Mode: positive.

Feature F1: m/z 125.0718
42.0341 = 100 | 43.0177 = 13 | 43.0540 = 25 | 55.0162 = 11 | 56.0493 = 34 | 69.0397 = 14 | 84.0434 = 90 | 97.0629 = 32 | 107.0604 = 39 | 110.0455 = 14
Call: Composition C6H9N2O+; not identified further.
Peak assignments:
- 42.0341: C2H4N+
- 43.0177: C2H3O+
- 43.0540: C3H7+
- 55.0162: C3H3O+
- 56.0493: C3H6N+
- 84.0434: C4H6NO+
- 107.0604: C6H7N2+

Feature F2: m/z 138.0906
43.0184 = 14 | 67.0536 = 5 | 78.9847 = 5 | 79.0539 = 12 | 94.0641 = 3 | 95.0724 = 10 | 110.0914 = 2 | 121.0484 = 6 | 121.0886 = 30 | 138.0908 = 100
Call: Composition C8H12NO+; not identified further.
Possible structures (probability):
- 2,4,6-Trimethylpyridine 1-oxide, Cc1cc(C)[n+]([O-])c(C)c1 as [M+H]+: 0.17
- 1-hydroxy-3,4,5-trimethylpyridin-1-ium, Cc1c[n+](O)cc(C)c1C as [M]+: 0.09
- 1-hydroxy-2,3,4-trimethylpyridin-1-ium, Cc1cc[n+](O)c(C)c1C as [M]+: 0.09
- 1-hydroxy-2,3,6-trimethylpyridin-1-ium, Cc1ccc(C)[n+](O)c1C as [M]+: 0.08
- 2,4,5-trimethyl-1-oxidopyridin-1-ium, Cc1cc(C)[n+]([O-])cc1C as [M+H]+: 0.04
- not listed: 0.53
Peak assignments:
- 43.0184: C2H3O+
- 67.0536: C5H7+
- 79.0539: C6H7+
- 94.0641: C6H8N+
- 138.0908: C8H12NO+ precursor

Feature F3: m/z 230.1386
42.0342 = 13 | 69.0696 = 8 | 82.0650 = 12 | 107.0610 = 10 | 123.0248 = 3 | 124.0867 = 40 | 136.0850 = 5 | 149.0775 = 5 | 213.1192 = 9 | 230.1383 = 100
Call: Composition C12H16N5+; not identified further. Likely class: Diazines.
Peak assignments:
- 42.0342: C2H4N+
- 69.0696: C5H9+
- 82.0650: C5H8N+
- 107.0610: C6H7N2+
- 124.0867: C6H10N3+
- 230.1383: C12H16N5+ precursor

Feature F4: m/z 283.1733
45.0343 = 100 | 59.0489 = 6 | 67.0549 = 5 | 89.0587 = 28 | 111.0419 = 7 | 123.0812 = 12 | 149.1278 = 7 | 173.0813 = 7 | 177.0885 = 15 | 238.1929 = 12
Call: [M+H]+ of C12H26O7: Hexaethylene glycol, OCCOCCOCCOCCOCCOCCO. Likely class: Organooxygen compounds.
Possible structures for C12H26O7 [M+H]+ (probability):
- Hexaethylene glycol, OCCOCCOCCOCCOCCOCCO: 0.92
- not listed: 0.08
Peak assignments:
- 45.0343: C2H5O+
- 59.0489: C3H7O+
- 67.0549: C5H7+
- 89.0587: C4H9O2+
- 123.0812: C8H11O+

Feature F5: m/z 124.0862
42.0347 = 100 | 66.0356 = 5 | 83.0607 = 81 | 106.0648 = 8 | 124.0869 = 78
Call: Composition C6H10N3+; not identified further.
Peak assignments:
- 42.0347: C2H4N+
- 83.0607: C4H7N2+
- 124.0869: C6H10N3+ precursor

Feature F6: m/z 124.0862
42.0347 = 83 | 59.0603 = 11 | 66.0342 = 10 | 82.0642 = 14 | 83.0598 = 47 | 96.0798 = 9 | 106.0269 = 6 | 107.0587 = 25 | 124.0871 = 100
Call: Composition C6H10N3+; not identified further.
Peak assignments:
- 42.0347: C2H4N+
- 59.0603: C2H7N2+
- 66.0342: C4H4N+
- 82.0642: C5H8N+
- 83.0598: C4H7N2+
- 107.0587: C6H7N2+
- 124.0871: C6H10N3+ precursor

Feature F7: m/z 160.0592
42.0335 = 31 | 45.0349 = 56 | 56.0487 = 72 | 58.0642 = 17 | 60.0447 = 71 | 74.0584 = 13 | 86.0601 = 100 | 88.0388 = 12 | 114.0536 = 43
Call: Ion C6H10NO4+, likely [M+H]+ of C6H9NO4; structure open. Likely class: Carboxylic acids and derivatives.
Possible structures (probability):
- 2-(2-oxomorpholin-4-yl)acetic acid, O=C(O)CN1CCOC(=O)C1 as [M+H]+: 0.32
- N-(2-hydroxyethyl)iminodiacetic acid, O=C(O)CN(CCO)CC(=O)O as [M+H-H2O]+: 0.23
- 4-(2-hydroxyethyl)morpholine-2,5-dione, O=C1CN(CCO)C(=O)CO1 as [M+H]+: 0.07
- not listed: 0.38
Peak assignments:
- 42.0335: C2H4N+
- 45.0349: C2H5O+
- 56.0487: C3H6N+
- 58.0642: C3H8N+
- 60.0447: C2H6NO+
- 74.0584: C3H8NO+
- 86.0601: C4H8NO+
- 88.0388: C3H6NO2+
- 114.0536: C5H8NO2+

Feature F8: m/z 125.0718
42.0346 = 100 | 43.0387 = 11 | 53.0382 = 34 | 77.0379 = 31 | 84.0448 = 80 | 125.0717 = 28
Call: Composition C6H9N2O+; not identified further.
Peak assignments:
- 42.0346: C2H4N+
- 53.0382: C4H5+
- 84.0448: C4H6NO+
- 125.0717: C6H9N2O+ precursor

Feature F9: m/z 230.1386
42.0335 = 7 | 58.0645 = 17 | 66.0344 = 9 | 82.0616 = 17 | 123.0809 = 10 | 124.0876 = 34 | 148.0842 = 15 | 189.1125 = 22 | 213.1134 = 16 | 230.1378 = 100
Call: Composition C12H16N5+; not identified further. Likely class: Diazines.
Peak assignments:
- 42.0335: C2H4N+
- 58.0645: C3H8N+
- 66.0344: C4H4N+
- 124.0876: C6H10N3+
- 189.1125: C10H13N4+
- 213.1134: C12H13N4+
- 230.1378: C12H16N5+ precursor

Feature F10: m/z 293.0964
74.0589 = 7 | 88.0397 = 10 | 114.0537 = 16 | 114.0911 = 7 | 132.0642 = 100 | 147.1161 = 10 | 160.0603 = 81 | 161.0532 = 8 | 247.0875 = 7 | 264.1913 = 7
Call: [M+H]+ of C10H16N2O8: EDTA, O=C(O)CN(CCN(CC(=O)O)CC(=O)O)CC(=O)O. Likely class: Carboxylic acids and derivatives.
Possible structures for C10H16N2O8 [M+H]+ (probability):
- EDTA, O=C(O)CN(CCN(CC(=O)O)CC(=O)O)CC(=O)O: 0.90
- not listed: 0.10
Peak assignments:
- 74.0589: C3H8NO+
- 88.0397: C3H6NO2+
- 114.0537: C5H8NO2+
- 114.0911: C6H12NO+
- 132.0642: C5H10NO3+
- 160.0603: C6H10NO4+

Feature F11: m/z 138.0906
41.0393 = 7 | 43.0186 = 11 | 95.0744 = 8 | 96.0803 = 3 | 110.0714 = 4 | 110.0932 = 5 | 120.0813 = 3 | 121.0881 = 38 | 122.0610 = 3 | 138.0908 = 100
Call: Composition C8H12NO+; not identified further.
Possible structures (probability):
- 2,4,6-Trimethylpyridine 1-oxide, Cc1cc(C)[n+]([O-])c(C)c1 as [M+H]+: 0.17
- 1-hydroxy-3,4,5-trimethylpyridin-1-ium, Cc1c[n+](O)cc(C)c1C as [M]+: 0.09
- 1-hydroxy-2,3,4-trimethylpyridin-1-ium, Cc1cc[n+](O)c(C)c1C as [M]+: 0.09
- 1-hydroxy-2,3,6-trimethylpyridin-1-ium, Cc1ccc(C)[n+](O)c1C as [M]+: 0.08
- 2,4,5-trimethyl-1-oxidopyridin-1-ium, Cc1cc(C)[n+]([O-])cc1C as [M+H]+: 0.04
- not listed: 0.53
Peak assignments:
- 41.0393: C3H5+
- 43.0186: C2H3O+
- 120.0813: C8H10N+
- 122.0610: C7H8NO+
- 138.0908: C8H12NO+ precursor

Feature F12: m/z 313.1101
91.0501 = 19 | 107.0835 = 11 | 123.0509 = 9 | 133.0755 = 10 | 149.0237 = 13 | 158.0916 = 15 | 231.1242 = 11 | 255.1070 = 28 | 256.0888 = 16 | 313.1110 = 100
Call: Unassigned.

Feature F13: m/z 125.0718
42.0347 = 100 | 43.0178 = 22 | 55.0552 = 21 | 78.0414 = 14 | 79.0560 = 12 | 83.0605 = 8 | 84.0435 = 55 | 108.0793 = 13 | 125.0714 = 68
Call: Composition C6H9N2O+; not identified further.
Peak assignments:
- 42.0347: C2H4N+
- 43.0178: C2H3O+
- 55.0552: C4H7+
- 83.0605: C4H7N2+
- 84.0435: C4H6NO+
- 125.0714: C6H9N2O+ precursor

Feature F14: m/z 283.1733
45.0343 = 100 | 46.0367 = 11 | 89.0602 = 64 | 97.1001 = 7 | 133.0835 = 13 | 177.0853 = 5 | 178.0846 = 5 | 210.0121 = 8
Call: [M+H]+ of C12H26O7: Hexaethylene glycol, OCCOCCOCCOCCOCCOCCO. Likely class: Organooxygen compounds.
Possible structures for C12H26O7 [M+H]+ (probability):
- Hexaethylene glycol, OCCOCCOCCOCCOCCOCCO: 0.95
- not listed: 0.05
Peak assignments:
- 45.0343: C2H5O+
- 89.0602: C4H9O2+
- 97.1001: C7H13+

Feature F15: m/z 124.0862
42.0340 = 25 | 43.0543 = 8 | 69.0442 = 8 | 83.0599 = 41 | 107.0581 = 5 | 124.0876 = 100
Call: Composition C6H10N3+; not identified further.
Peak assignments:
- 42.0340: C2H4N+
- 43.0543: C3H7+
- 69.0442: C3H5N2+
- 83.0599: C4H7N2+
- 124.0876: C6H10N3+ precursor

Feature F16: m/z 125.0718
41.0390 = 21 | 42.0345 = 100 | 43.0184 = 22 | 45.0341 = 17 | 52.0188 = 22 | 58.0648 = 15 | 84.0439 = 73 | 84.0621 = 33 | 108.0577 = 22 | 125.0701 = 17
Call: Composition C6H9N2O+; not identified further.
Peak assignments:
- 41.0390: C3H5+
- 42.0345: C2H4N+
- 43.0184: C2H3O+
- 45.0341: C2H5O+
- 52.0188: C3H2N+
- 58.0648: C3H8N+
- 84.0439: C4H6NO+
- 125.0701: C6H9N2O+ precursor

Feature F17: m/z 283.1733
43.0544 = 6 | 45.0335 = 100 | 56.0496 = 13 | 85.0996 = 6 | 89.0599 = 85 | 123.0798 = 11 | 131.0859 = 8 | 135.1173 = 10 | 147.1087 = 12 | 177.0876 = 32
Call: [M+H]+ of C12H26O7: Hexaethylene glycol, OCCOCCOCCOCCOCCOCCO. Likely class: Organooxygen compounds.
Possible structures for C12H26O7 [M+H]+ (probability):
- Hexaethylene glycol, OCCOCCOCCOCCOCCOCCO: 0.93
- not listed: 0.07
Peak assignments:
- 43.0544: C3H7+
- 45.0335: C2H5O+
- 85.0996: C6H13+
- 89.0599: C4H9O2+
- 123.0798: C8H11O+
- 131.0859: C10H11+
- 135.1173: C10H15+

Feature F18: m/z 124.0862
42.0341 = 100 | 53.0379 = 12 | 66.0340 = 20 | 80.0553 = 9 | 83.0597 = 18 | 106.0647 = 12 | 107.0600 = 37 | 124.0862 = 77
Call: Composition C6H10N3+; not identified further.
Peak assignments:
- 42.0341: C2H4N+
- 53.0379: C4H5+
- 66.0340: C4H4N+
- 83.0597: C4H7N2+
- 107.0600: C6H7N2+
- 124.0862: C6H10N3+ precursor

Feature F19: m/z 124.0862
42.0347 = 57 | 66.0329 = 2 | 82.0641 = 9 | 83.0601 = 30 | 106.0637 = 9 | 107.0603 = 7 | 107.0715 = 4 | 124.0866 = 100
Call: Composition C6H10N3+; not identified further.
Peak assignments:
- 42.0347: C2H4N+
- 66.0329: C4H4N+
- 82.0641: C5H8N+
- 83.0601: C4H7N2+
- 107.0603: C6H7N2+
- 124.0866: C6H10N3+ precursor

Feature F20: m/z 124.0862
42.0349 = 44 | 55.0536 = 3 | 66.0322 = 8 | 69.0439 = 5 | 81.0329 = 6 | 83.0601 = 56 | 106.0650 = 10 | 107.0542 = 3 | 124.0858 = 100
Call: Composition C6H10N3+; not identified further.
Peak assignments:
- 42.0349: C2H4N+
- 55.0536: C4H7+
- 66.0322: C4H4N+
- 69.0439: C3H5N2+
- 83.0601: C4H7N2+
- 124.0858: C6H10N3+ precursor

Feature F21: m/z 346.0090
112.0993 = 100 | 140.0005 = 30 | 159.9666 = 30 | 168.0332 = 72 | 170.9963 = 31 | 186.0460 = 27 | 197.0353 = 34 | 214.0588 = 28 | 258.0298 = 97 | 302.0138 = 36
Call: No confident match or formula.

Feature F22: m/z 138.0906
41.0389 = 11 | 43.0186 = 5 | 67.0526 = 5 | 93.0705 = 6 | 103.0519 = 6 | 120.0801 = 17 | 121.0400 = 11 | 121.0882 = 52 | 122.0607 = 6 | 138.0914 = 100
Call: Ion C8H12NO+, likely [M+H]+ of C8H11NO; structure open.
Possible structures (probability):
- 1-hydroxy-2,3,6-trimethylpyridin-1-ium, Cc1ccc(C)[n+](O)c1C as [M]+: 0.13
- 1-hydroxy-3,4,5-trimethylpyridin-1-ium, Cc1c[n+](O)cc(C)c1C as [M]+: 0.08
- 1-hydroxy-2,3,4-trimethylpyridin-1-ium, Cc1cc[n+](O)c(C)c1C as [M]+: 0.05
- 2,4,5-trimethyl-1-oxidopyridin-1-ium, Cc1cc(C)[n+]([O-])cc1C as [M+H]+: 0.04
- 2,4,6-Trimethylpyridine 1-oxide, Cc1cc(C)[n+]([O-])c(C)c1 as [M+H]+: 0.03
- not listed: 0.67
Peak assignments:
- 41.0389: C3H5+
- 43.0186: C2H3O+
- 67.0526: C5H7+
- 93.0705: C7H9+
- 120.0801: C8H10N+
- 122.0607: C7H8NO+
- 138.0914: C8H12NO+ precursor

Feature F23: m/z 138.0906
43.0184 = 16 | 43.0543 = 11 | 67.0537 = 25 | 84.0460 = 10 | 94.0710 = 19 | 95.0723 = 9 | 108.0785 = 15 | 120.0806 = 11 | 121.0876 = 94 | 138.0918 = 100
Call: Ion C8H12NO+, likely [M+H]+ of C8H11NO; structure open.
Peak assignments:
- 43.0184: C2H3O+
- 43.0543: C3H7+
- 67.0537: C5H7+
- 84.0460: C4H6NO+
- 120.0806: C8H10N+
- 138.0918: C8H12NO+ precursor

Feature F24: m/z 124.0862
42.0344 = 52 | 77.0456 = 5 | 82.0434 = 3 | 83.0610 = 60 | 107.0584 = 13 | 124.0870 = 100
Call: Composition C6H10N3+; not identified further.
Peak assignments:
- 42.0344: C2H4N+
- 83.0610: C4H7N2+
- 124.0870: C6H10N3+ precursor

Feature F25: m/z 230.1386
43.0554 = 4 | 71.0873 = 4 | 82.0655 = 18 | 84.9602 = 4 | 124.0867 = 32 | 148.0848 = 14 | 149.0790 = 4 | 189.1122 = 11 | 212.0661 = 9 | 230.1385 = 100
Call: Composition C12H16N5+; not identified further. Likely class: Diazines.
Peak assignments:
- 43.0554: C3H7+
- 82.0655: C5H8N+
- 124.0867: C6H10N3+
- 189.1122: C10H13N4+
- 230.1385: C12H16N5+ precursor

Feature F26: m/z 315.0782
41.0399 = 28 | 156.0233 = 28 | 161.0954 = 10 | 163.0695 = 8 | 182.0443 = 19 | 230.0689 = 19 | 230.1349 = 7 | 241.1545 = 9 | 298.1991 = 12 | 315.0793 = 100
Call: Unknown.

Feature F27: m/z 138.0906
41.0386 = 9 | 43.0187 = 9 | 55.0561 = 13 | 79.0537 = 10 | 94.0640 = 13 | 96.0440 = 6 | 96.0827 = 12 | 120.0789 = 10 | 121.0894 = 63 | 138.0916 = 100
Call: Composition C8H12NO+; not identified further.
Possible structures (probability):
- 2,4,6-Trimethylpyridine 1-oxide, Cc1cc(C)[n+]([O-])c(C)c1 as [M+H]+: 0.11
- 1-hydroxy-3,4,5-trimethylpyridin-1-ium, Cc1c[n+](O)cc(C)c1C as [M]+: 0.10
- 1-hydroxy-2,3,6-trimethylpyridin-1-ium, Cc1ccc(C)[n+](O)c1C as [M]+: 0.09
- 1-hydroxy-2,3,4-trimethylpyridin-1-ium, Cc1cc[n+](O)c(C)c1C as [M]+: 0.05
- not listed: 0.65
Peak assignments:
- 41.0386: C3H5+
- 43.0187: C2H3O+
- 79.0537: C6H7+
- 94.0640: C6H8N+
- 96.0440: C5H6NO+
- 138.0916: C8H12NO+ precursor

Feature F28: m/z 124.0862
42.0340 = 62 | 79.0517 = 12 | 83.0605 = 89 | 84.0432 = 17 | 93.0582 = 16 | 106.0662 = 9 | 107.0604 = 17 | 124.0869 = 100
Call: Composition C6H10N3+; not identified further.
Peak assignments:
- 42.0340: C2H4N+
- 83.0605: C4H7N2+
- 107.0604: C6H7N2+
- 124.0869: C6H10N3+ precursor

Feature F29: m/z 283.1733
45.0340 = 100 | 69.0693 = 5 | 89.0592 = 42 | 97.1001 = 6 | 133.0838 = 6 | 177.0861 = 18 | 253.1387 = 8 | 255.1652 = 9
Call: [M+H]+ of C12H26O7: Hexaethylene glycol, OCCOCCOCCOCCOCCOCCO. Likely class: Organooxygen compounds.
Possible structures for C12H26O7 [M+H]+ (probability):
- Hexaethylene glycol, OCCOCCOCCOCCOCCOCCO: 0.95
- not listed: 0.05
Peak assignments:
- 45.0340: C2H5O+
- 69.0693: C5H9+
- 89.0592: C4H9O2+
- 97.1001: C7H13+

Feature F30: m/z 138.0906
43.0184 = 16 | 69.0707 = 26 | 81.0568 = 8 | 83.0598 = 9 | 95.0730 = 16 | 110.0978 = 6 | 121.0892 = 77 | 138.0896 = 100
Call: Composition C8H12NO+; not identified further.
Possible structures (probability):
- 2,4,6-Trimethylpyridine 1-oxide, Cc1cc(C)[n+]([O-])c(C)c1 as [M+H]+: 0.17
- 1-hydroxy-3,4,5-trimethylpyridin-1-ium, Cc1c[n+](O)cc(C)c1C as [M]+: 0.09
- 1-hydroxy-2,3,4-trimethylpyridin-1-ium, Cc1cc[n+](O)c(C)c1C as [M]+: 0.09
- 1-hydroxy-2,3,6-trimethylpyridin-1-ium, Cc1ccc(C)[n+](O)c1C as [M]+: 0.08
- 2,4,5-trimethyl-1-oxidopyridin-1-ium, Cc1cc(C)[n+]([O-])cc1C as [M+H]+: 0.04
- not listed: 0.53
Peak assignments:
- 43.0184: C2H3O+
- 69.0707: C5H9+
- 110.0978: C7H12N+
- 138.0896: C8H12NO+ precursor

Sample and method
Source: Homo sapiens
MS platform: 6545 Q-TOF LC/MS
Study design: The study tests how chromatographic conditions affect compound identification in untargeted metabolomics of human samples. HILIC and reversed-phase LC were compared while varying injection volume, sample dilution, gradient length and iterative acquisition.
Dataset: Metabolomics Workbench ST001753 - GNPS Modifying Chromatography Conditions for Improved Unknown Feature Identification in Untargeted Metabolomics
